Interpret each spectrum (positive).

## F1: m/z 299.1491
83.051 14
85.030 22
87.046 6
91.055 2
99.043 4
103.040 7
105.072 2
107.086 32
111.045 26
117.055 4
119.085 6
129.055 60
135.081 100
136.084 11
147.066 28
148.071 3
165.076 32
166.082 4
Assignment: C15H23O6+; most likely C15H22O6 as [M+H]+. No structure assigned. RT = 266 s.
Assigned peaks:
- 165.076: C6H13O5+ (loss of C9H10O)
- 147.066: C6H11O4+ (loss of C9H12O2)
- 135.081: C9H11O+ (loss of C6H12O5)
- 129.055: C6H9O3+ (loss of C9H14O3)
- 117.055: C5H9O3+ (loss of C10H14O3)
- 111.045: C6H7O2+ (loss of C9H16O4)
- 107.086: C8H11+ (loss of C7H12O6)
- 103.040: C4H7O3+ (loss of C11H16O3)
Candidates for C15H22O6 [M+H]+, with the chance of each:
- Cc1ccc(C2OCC(O)C(C(O)C(O)CO)O2)cc1C 0.17
- Cc1ccc(C2OC(CO)C(O)C(C(O)CO)O2)cc1C 0.08
- Cc1ccc(C2OCC(O)C(C(O)C(O)CO)O2)c(C)c1 0.06
- not listed 0.69

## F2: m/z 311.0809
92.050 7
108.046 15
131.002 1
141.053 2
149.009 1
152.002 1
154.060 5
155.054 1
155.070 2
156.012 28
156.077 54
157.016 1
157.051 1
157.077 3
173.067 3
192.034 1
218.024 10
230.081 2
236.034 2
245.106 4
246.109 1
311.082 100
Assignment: [M+H]+ of C12H14N4O4S. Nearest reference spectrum Sulfadimethoxine, COc1cc(NS(=O)(=O)c2ccc(N)cc2)nc(OC)n1; the fit is partial, so an isomer is as likely. Could also be Sulfadoxine (COc1ncnc(NS(=O)(=O)c2ccc(N)cc2)c1OC). Belongs to Benzene and substituted derivatives. RT = 300 s.
Assigned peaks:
- 311.082: C12H15N4O4S+ (precursor)
- 218.024: C6H8N3O4S+ (loss of C6H7N)
- 156.077: C6H10N3O2+ (loss of C6H5NO2S)
- 156.012: C6H6NO2S+ (loss of C6H9N3O2)
- 92.050: C6H6N+

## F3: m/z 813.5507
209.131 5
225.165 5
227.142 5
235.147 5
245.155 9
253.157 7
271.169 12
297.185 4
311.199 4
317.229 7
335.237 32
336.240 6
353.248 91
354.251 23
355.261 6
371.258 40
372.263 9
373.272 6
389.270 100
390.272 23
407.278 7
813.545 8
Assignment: Ion formula C48H77O10+; adduct and structure open. Likely class: Steroids and steroid derivatives. Another ion of the same compound would help confirm this. RT = 378 s.
Assigned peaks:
- 389.270: C24H37O4+
- 353.248: C24H33O2+
- 317.229: C24H29+
- 245.155: C16H21O2+
- 225.165: C17H21+

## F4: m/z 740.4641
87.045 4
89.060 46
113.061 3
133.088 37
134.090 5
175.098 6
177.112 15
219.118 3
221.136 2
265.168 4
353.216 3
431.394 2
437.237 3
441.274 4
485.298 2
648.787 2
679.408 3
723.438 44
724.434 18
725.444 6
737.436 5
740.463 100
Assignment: Ion formula C32H70NO17+; adduct and structure open. Likely class: Organooxygen compounds. RT = 280 s.
Assigned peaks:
- 740.463: C32H70NO17+ (precursor)
- 724.434: C31H66NO17+ (loss of CH4)
- 723.438: C32H67O17+ (loss of NH3)
- 219.118: C17H15+
- 177.112: C8H17O4+
- 175.098: C8H15O4+
- 113.061: C6H9O2+
- 89.060: C4H9O2+
- 87.045: C4H7O2+

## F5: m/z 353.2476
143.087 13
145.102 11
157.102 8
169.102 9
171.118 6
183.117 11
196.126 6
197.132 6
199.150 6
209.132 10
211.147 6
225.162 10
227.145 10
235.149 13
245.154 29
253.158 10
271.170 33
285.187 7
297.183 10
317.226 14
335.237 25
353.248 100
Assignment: Ion formula C24H33O2+; adduct and structure open. Likely class: Steroids and steroid derivatives. RT = 378 s.
Assigned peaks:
- 353.248: C24H33O2+ (precursor)
- 335.237: C24H31O+ (loss of H2O)
- 285.187: C19H25O2+ (loss of C5H8)
- 271.170: C18H23O2+ (loss of C6H10)
- 245.154: C16H21O2+ (loss of C8H12)
- 235.149: C18H19+ (loss of C6H14O2)
- 227.145: C16H19O+ (loss of C8H14O)
- 199.150: C15H19+ (loss of C9H14O2)
- 196.126: C15H16+•
- 183.117: C14H15+ (loss of C10H18O2)
- 171.118: C13H15+ (loss of C11H18O2)
- 169.102: C13H13+ (loss of C11H20O2)
- 157.102: C12H13+ (loss of C12H20O2)
- 145.102: C11H13+
- 143.087: C11H11+

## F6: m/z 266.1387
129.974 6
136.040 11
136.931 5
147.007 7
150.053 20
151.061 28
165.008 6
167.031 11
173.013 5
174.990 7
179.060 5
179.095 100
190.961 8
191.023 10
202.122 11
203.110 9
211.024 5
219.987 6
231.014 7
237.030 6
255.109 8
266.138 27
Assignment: Ion formula C14H20NO4+; adduct and structure open. RT = 362 s.
Assigned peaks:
- 266.138: C14H20NO4+ (precursor)
- 179.095: C10H13NO2+•
- 136.040: C7H6NO2+ (loss of C7H14O2)

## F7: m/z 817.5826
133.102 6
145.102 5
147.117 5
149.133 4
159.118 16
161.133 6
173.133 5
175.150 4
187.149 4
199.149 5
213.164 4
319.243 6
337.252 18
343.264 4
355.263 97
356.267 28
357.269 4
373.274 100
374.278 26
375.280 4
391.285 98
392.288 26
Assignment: Ion formula C48H81O10+; adduct and structure open. Likely class: Steroids and steroid derivatives. RT = 383 s.
Assigned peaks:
- 391.285: C24H39O4+
- 373.274: C24H37O3+
- 355.263: C24H35O2+
- 319.243: C24H31+
- 213.164: C16H21+
- 199.149: C15H19+
- 173.133: C13H17+
- 161.133: C12H17+
- 159.118: C12H15+
- 147.117: C11H15+
- 145.102: C11H13+
- 133.102: C10H13+

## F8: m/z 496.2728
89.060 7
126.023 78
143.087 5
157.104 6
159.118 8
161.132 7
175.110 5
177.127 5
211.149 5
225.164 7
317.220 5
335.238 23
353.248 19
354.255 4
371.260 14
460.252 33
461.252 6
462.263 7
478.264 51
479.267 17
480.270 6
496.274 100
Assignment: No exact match. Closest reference: taurohyocholic acid, CC(CCC(=O)NCCS(=O)(=O)O)C1CCC2C3C(O)C(O)C4CC(O)CCC4(C)C3CCC12C ([M+H-H2O]+ 498.2884), shifted by -2.0157 (-H2). That gives C26H42NO6S+. Treat the relationship as a lead only. RT = 325 s.
Assigned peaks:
- 496.274: C26H42NO6S+ (precursor)
- 478.264: C26H40NO5S+ (loss of H2O)
- 460.252: C26H38NO4S+ (loss of 2 H2O)
- 353.248: C24H33O2+ (loss of C2H9NO4S)
- 335.238: C24H31O+ (loss of C2H11NO5S)
- 225.164: C17H21+
- 211.149: C16H19+
- 159.118: C12H15+
- 143.087: C11H11+
- 126.023: C2H8NO3S+

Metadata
Organism or sample type: Mus musculus
Acquired on: maXis 4G
Study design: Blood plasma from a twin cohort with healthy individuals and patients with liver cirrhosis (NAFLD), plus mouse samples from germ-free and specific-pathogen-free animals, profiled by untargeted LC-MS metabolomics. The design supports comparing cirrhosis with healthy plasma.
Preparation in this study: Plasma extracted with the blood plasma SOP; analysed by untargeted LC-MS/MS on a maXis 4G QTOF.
This injection: group: specific-pathogen-free mouse
Dataset: Nobel twin study blood plasma
